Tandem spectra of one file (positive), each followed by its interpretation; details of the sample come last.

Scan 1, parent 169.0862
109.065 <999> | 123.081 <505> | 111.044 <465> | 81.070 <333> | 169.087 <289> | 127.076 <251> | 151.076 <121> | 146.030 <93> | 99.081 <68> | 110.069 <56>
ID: The ion is C9H13O3+. tR 4.7 min.
Peak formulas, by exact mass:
  169.087 precursor
  151.076 C9H11O2+
  127.076 C7H11O2+
  111.044 C6H7O2+
  109.065 C7H9O+
  99.081 C6H11O+
  81.070 C6H9+

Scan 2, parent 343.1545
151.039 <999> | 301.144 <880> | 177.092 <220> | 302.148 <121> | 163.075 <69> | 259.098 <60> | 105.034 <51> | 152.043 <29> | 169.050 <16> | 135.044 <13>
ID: The ion is C20H23O5+. Class: Benzene and substituted derivatives. tR 4.7 min.
Peak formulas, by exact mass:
  301.144 C18H21O4+
  259.098 C15H15O4+
  177.092 C11H13O2+
  163.075 C10H11O2+
  151.039 C8H7O3+
  105.034 C7H5O+

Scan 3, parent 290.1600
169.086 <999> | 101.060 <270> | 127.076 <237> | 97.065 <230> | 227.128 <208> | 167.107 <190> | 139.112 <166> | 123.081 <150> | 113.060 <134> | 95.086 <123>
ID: C13H24NO6+; most likely C13H20O6 as [M+NH4]+. No structure assigned. tR 4.7 min.
Peak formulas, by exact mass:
  227.128 C12H19O4+
  169.086 C9H13O3+
  167.107 C10H15O2+
  139.112 C9H15O+
  127.076 C7H11O2+
  113.060 C6H9O2+
  101.060 C5H9O2+
  97.065 C6H9O+
  95.086 C7H11+

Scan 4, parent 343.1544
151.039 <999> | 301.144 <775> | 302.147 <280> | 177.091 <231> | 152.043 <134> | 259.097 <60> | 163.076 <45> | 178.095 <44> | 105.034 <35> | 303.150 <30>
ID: The ion is C20H23O5+. Class: Benzene and substituted derivatives. tR 4.7 min.
Peak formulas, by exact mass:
  301.144 C18H21O4+
  259.097 C15H15O4+
  177.091 C11H13O2+
  163.076 C10H11O2+
  151.039 C8H7O3+

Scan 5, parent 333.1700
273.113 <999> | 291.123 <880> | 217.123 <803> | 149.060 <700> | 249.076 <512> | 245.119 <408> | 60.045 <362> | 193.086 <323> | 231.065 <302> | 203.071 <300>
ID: C19H25O5+; most likely C19H24O5 as [M+H]+. No structure assigned. tR 4.7 min.
Peak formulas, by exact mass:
  291.123 C16H19O5+
  273.113 C16H17O4+
  249.076 C13H13O5+
  245.119 C15H17O3+
  231.065 C13H11O4+
  217.123 C14H17O2+
  203.071 C12H11O3+
  193.086 C11H13O3+
  149.060 C9H9O2+

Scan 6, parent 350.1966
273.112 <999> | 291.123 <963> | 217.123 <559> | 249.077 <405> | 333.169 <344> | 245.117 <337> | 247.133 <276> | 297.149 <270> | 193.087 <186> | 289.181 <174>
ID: C19H28NO5+; most likely C19H24O5 as [M+NH4]+. No structure assigned. tR 4.8 min.
Peak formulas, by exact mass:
  297.149 C19H21O3+
  291.123 C16H19O5+
  289.181 C18H25O3+
  273.112 C16H17O4+
  249.077 C13H13O5+
  247.133 C15H19O3+
  245.117 C15H17O3+
  217.123 C14H17O2+
  193.087 C11H13O3+

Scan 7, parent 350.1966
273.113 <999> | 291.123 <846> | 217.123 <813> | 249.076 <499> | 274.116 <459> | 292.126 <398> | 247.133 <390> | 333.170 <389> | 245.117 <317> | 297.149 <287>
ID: C19H28NO5+; most likely C19H24O5 as [M+NH4]+. No structure assigned. tR 4.8 min.
Peak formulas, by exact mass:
  333.170 C19H25O5+
  297.149 C19H21O3+
  291.123 C16H19O5+
  273.113 C16H17O4+
  249.076 C13H13O5+
  247.133 C15H19O3+
  245.117 C15H17O3+
  217.123 C14H17O2+

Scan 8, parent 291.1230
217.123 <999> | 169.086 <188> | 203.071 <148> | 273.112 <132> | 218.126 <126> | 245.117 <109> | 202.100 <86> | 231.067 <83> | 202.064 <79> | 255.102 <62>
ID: The ion is C16H19O5+. tR 4.8 min.
Peak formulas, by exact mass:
  273.112 C16H17O4+
  255.102 C16H15O3+
  245.117 C15H17O3+
  231.067 C13H11O4+
  217.123 C14H17O2+
  203.071 C12H11O3+
  169.086 C9H13O3+

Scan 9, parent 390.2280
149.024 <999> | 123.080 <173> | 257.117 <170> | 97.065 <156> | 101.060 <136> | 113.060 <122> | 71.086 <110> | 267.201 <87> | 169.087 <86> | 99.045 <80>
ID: The ion is C22H32NO5+. tR 4.8 min.
Peak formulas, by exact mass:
  257.117 C16H17O3+
  169.087 C9H13O3+
  149.024 C8H5O3+
  113.060 C6H9O2+
  101.060 C5H9O2+
  99.045 C5H7O2+
  97.065 C6H9O+
  71.086 C5H11+

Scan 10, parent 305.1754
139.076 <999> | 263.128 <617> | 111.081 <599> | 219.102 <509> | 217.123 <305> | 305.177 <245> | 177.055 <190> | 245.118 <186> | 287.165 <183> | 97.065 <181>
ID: The ion is C18H25O4+. tR 4.8 min.
Peak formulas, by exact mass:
  305.177 precursor
  287.165 C18H23O3+
  263.128 C15H19O4+
  245.118 C15H17O3+
  219.102 C13H15O3+
  217.123 C14H17O2+
  177.055 C10H9O3+
  139.076 C8H11O2+
  111.081 C7H11O+
  97.065 C6H9O+

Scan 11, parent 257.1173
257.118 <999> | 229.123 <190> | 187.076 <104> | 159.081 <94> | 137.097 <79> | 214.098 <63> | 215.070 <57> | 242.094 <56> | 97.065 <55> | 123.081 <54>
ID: The ion is C16H17O3+. tR 4.8 min.
Peak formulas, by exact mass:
  257.118 precursor
  242.094 C15H14O3+•
  229.123 C15H17O2+
  215.070 C13H11O3+
  187.076 C12H11O2+
  159.081 C11H11O+
  137.097 C9H13O+
  97.065 C6H9O+

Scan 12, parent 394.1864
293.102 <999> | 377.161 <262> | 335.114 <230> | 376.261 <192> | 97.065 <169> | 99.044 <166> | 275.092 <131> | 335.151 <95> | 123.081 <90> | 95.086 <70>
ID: The ion is C20H28NO7+. tR 4.8 min.
Peak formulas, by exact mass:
  377.161 C20H25O7+
  335.151 C18H23O6+
  335.114 C17H19O7+
  293.102 C15H17O6+
  275.092 C15H15O5+
  99.044 C5H7O2+
  97.065 C6H9O+
  95.086 C7H11+

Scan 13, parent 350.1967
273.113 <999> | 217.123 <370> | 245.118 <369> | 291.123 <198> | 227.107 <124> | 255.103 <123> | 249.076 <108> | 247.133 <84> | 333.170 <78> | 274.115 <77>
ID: The ion is C19H28NO5+. tR 4.9 min.
Peak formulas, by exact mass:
  333.170 C19H25O5+
  291.123 C16H19O5+
  273.113 C16H17O4+
  249.076 C13H13O5+
  247.133 C15H19O3+
  245.118 C15H17O3+
  217.123 C14H17O2+

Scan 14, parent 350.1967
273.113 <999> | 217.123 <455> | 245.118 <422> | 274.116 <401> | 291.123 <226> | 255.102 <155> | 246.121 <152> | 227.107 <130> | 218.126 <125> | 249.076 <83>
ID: The ion is C19H28NO5+. tR 4.9 min.
Peak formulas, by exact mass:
  291.123 C16H19O5+
  273.113 C16H17O4+
  255.102 C16H15O3+
  249.076 C13H13O5+
  245.118 C15H17O3+
  217.123 C14H17O2+

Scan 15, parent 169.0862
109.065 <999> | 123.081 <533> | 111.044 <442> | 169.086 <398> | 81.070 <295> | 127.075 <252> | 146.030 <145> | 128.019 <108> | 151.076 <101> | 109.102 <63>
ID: The ion is C9H13O3+. tR 4.9 min.
Peak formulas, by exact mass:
  169.086 precursor
  151.076 C9H11O2+
  127.075 C7H11O2+
  111.044 C6H7O2+
  109.065 C7H9O+
  81.070 C6H9+

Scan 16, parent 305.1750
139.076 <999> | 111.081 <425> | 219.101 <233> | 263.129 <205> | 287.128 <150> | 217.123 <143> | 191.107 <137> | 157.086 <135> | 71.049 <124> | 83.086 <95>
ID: The ion is C18H25O4+. tR 4.9 min.
Peak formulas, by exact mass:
  263.129 C15H19O4+
  219.101 C13H15O3+
  217.123 C14H17O2+
  191.107 C12H15O2+
  157.086 C8H13O3+
  139.076 C8H11O2+
  111.081 C7H11O+
  83.086 C6H11+
  71.049 C4H7O+

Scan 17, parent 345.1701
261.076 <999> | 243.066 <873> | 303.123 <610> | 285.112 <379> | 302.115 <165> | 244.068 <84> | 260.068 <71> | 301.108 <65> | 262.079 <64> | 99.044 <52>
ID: C20H25O5+; most likely C20H24O5 as [M+H]+. No structure assigned. tR 4.9 min.
Peak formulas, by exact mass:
  303.123 C17H19O5+
  301.108 C17H17O5+
  285.112 C17H17O4+
  261.076 C14H13O5+
  243.066 C14H11O4+
  99.044 C5H7O2+

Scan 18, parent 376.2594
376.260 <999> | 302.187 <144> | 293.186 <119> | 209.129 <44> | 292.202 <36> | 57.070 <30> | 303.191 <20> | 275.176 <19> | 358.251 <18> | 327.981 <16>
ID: The ion is C21H34N3O3+. tR 4.9 min.
Peak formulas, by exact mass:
  376.260 precursor
  302.187 C17H24N3O2+
  293.186 C16H25N2O3+
  292.202 C16H26N3O2+
  275.176 C16H23N2O2+
  209.129 C11H17N2O2+
  57.070 C4H9+

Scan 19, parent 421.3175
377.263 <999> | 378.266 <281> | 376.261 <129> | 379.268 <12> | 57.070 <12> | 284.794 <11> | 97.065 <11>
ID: Not annotated. tR 4.9 min.

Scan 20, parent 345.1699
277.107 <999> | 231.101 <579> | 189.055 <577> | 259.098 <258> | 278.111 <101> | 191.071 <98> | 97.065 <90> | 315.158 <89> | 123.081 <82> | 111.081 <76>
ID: C20H25O5+; most likely C20H24O5 as [M+H]+. No structure assigned. tR 4.9 min.
Peak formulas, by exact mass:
  277.107 C15H17O5+
  259.098 C15H15O4+
  231.101 C14H15O3+
  191.071 C11H11O3+
  189.055 C11H9O3+
  111.081 C7H11O+
  97.065 C6H9O+

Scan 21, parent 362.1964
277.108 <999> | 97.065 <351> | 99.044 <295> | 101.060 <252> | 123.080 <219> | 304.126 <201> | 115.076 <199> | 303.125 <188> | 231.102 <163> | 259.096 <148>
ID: The ion is C20H28NO5+. tR 4.9 min.
Peak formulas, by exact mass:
  277.108 C15H17O5+
  259.096 C15H15O4+
  231.102 C14H15O3+
  115.076 C6H11O2+
  101.060 C5H9O2+
  99.044 C5H7O2+
  97.065 C6H9O+

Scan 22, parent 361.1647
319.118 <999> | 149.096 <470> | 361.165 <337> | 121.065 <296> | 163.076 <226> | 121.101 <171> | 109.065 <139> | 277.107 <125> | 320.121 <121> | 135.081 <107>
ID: The ion is C20H25O6+. tR 4.9 min.
Peak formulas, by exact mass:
  361.165 precursor
  319.118 C17H19O6+
  277.107 C15H17O5+
  163.076 C10H11O2+
  149.096 C10H13O+
  135.081 C9H11O+
  121.101 C9H13+
  121.065 C8H9O+
  109.065 C7H9O+

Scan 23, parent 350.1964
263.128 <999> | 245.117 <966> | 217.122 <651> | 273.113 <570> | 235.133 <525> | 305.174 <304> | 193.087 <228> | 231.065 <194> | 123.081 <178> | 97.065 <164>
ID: The ion is C19H28NO5+. tR 4.9 min.
Peak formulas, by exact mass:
  273.113 C16H17O4+
  263.128 C15H19O4+
  245.117 C15H17O3+
  235.133 C14H19O3+
  217.122 C14H17O2+
  193.087 C11H13O3+
  97.065 C6H9O+

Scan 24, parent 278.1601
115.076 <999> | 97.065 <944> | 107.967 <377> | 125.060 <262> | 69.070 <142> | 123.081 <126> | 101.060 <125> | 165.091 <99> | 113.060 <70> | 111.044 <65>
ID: C12H24NO6+; most likely C12H20O6 as [M+NH4]+. No structure assigned. tR 5.0 min.
Peak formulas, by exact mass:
  165.091 C10H13O2+
  125.060 C7H9O2+
  115.076 C6H11O2+
  113.060 C6H9O2+
  111.044 C6H7O2+
  101.060 C5H9O2+
  97.065 C6H9O+
  69.070 C5H9+

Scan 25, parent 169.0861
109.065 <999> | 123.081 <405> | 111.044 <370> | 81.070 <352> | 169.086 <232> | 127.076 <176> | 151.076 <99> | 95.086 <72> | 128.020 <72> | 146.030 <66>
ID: The ion is C9H13O3+. tR 5.0 min.
Peak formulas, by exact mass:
  169.086 precursor
  151.076 C9H11O2+
  127.076 C7H11O2+
  111.044 C6H7O2+
  109.065 C7H9O+
  95.086 C7H11+
  81.070 C6H9+

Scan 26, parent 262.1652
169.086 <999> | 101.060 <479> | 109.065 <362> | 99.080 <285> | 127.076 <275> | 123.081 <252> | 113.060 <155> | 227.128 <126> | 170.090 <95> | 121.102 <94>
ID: C12H24NO5+; most likely C12H20O5 as [M+NH4]+. No structure assigned. tR 5.0 min.
Peak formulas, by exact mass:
  227.128 C12H19O4+
  169.086 C9H13O3+
  127.076 C7H11O2+
  121.102 C9H13+
  113.060 C6H9O2+
  109.065 C7H9O+
  101.060 C5H9O2+
  99.080 C6H11O+

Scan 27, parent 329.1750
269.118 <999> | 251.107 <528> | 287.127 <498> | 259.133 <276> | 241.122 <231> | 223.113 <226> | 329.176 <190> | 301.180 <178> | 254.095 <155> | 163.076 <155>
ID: C20H25O4+; most likely C20H24O4 as [M+H]+. No structure assigned. tR 5.0 min.
Peak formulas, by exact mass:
  329.176 precursor
  301.180 C19H25O3+
  269.118 C17H17O3+
  259.133 C16H19O3+
  254.095 C16H14O3+•
  251.107 C17H15O2+
  241.122 C16H17O2+
  223.113 C16H15O+
  163.076 C10H11O2+

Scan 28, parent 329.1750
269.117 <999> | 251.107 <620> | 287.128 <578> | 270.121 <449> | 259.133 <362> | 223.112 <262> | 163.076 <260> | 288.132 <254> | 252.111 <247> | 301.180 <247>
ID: C20H25O4+; most likely C20H24O4 as [M+H]+. No structure assigned. tR 5.0 min.
Peak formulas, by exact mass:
  301.180 C19H25O3+
  287.128 C17H19O4+
  269.117 C17H17O3+
  259.133 C16H19O3+
  251.107 C17H15O2+
  223.112 C16H15O+
  163.076 C10H11O2+

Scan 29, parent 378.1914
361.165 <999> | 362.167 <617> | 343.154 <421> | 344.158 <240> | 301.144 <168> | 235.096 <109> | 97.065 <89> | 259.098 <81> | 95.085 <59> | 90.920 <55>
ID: C20H28NO6+; most likely C20H24O6 as [M+NH4]+. No structure assigned. tR 5.0 min.
Peak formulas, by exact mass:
  361.165 C20H25O6+
  343.154 C20H23O5+
  301.144 C18H21O4+
  259.098 C15H15O4+
  235.096 C13H15O4+
  97.065 C6H9O+
  95.085 C7H11+

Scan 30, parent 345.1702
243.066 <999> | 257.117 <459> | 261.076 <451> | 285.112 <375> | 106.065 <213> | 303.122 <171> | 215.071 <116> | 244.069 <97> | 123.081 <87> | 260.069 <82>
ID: The ion is C20H25O5+. tR 5.0 min.
Peak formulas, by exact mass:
  285.112 C17H17O4+
  261.076 C14H13O5+
  257.117 C16H17O3+
  243.066 C14H11O4+
  215.071 C13H11O3+

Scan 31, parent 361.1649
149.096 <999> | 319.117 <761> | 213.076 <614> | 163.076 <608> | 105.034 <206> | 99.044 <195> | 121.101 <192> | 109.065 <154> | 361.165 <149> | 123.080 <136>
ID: The ion is C20H25O6+. tR 5.0 min.
Peak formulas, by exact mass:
  361.165 precursor
  319.117 C17H19O6+
  213.076 C10H13O5+
  163.076 C10H11O2+
  149.096 C10H13O+
  121.101 C9H13+
  109.065 C7H9O+
  105.034 C7H5O+
  99.044 C5H7O2+

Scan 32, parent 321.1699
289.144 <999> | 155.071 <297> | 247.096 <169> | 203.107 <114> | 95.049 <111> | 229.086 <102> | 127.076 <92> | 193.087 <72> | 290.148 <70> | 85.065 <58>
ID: C18H25O5+; most likely C18H24O5 as [M+H]+. No structure assigned. tR 5.0 min.
Peak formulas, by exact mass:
  289.144 C17H21O4+
  247.096 C14H15O4+
  203.107 C13H15O2+
  193.087 C11H13O3+
  155.071 C8H11O3+
  127.076 C7H11O2+
  95.049 C6H7O+
  85.065 C5H9O+

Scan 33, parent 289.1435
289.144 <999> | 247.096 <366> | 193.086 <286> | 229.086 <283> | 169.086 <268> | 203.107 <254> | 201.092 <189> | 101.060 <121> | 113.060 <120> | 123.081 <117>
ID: The ion is C17H21O4+. tR 5.0 min.
Peak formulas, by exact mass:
  289.144 precursor
  247.096 C14H15O4+
  229.086 C14H13O3+
  203.107 C13H15O2+
  201.092 C13H13O2+
  193.086 C11H13O3+
  169.086 C9H13O3+
  113.060 C6H9O2+
  101.060 C5H9O2+

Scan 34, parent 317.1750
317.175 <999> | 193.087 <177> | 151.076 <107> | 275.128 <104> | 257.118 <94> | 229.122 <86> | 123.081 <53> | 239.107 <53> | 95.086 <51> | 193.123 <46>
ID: The ion is C19H25O4+. tR 5.1 min.
Peak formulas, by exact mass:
  317.175 precursor
  275.128 C16H19O4+
  257.118 C16H17O3+
  239.107 C16H15O2+
  229.122 C15H17O2+
  193.123 C12H17O2+
  193.087 C11H13O3+
  151.076 C9H11O2+
  95.086 C7H11+

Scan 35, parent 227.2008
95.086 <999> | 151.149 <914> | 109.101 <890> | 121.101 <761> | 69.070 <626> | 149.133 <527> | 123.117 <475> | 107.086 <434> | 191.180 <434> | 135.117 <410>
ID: The ion is C14H27O2+. tR 5.1 min.
Peak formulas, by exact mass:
  191.180 C14H23+
  151.149 C11H19+
  149.133 C11H17+
  123.117 C9H15+
  121.101 C9H13+
  109.101 C8H13+
  107.086 C8H11+
  95.086 C7H11+
  69.070 C5H9+

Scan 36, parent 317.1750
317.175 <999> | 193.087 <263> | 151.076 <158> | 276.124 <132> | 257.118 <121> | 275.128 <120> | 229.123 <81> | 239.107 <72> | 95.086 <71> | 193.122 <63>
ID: C19H25O4+; most likely C19H24O4 as [M+H]+. No structure assigned. tR 5.1 min.
Peak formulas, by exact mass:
  317.175 precursor
  275.128 C16H19O4+
  257.118 C16H17O3+
  239.107 C16H15O2+
  229.123 C15H17O2+
  193.087 C11H13O3+
  151.076 C9H11O2+
  95.086 C7H11+

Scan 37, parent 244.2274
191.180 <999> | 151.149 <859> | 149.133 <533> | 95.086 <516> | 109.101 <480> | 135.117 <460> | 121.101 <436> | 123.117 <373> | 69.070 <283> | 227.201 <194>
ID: The ion is C14H30NO2+. tR 5.1 min.
Peak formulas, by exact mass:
  227.201 C14H27O2+
  191.180 C14H23+
  151.149 C11H19+
  149.133 C11H17+
  123.117 C9H15+
  121.101 C9H13+
  109.101 C8H13+
  95.086 C7H11+
  69.070 C5H9+

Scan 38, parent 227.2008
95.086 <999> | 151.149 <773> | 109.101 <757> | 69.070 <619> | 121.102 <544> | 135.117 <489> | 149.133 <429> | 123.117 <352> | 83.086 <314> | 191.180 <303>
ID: C14H27O2+; most likely C14H26O2 as [M+H]+. No structure assigned. tR 5.1 min.
Peak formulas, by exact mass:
  191.180 C14H23+
  151.149 C11H19+
  149.133 C11H17+
  123.117 C9H15+
  121.102 C9H13+
  109.101 C8H13+
  95.086 C7H11+
  83.086 C6H11+
  69.070 C5H9+

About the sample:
Source: Homo sapiens
Mass spectrometer: Q Exactive
Preparation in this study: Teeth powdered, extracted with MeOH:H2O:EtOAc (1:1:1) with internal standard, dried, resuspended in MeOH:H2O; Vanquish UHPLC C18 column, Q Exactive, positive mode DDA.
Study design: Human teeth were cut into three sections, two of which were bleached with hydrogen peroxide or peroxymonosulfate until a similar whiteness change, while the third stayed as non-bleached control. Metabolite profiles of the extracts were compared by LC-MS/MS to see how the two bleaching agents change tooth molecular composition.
Treatment: peroxymonosulfate bleaching
Method: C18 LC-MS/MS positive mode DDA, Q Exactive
Material: tooth crown (enamel and dentin)
Dataset: phase 3 300 human teeth samples
Tags: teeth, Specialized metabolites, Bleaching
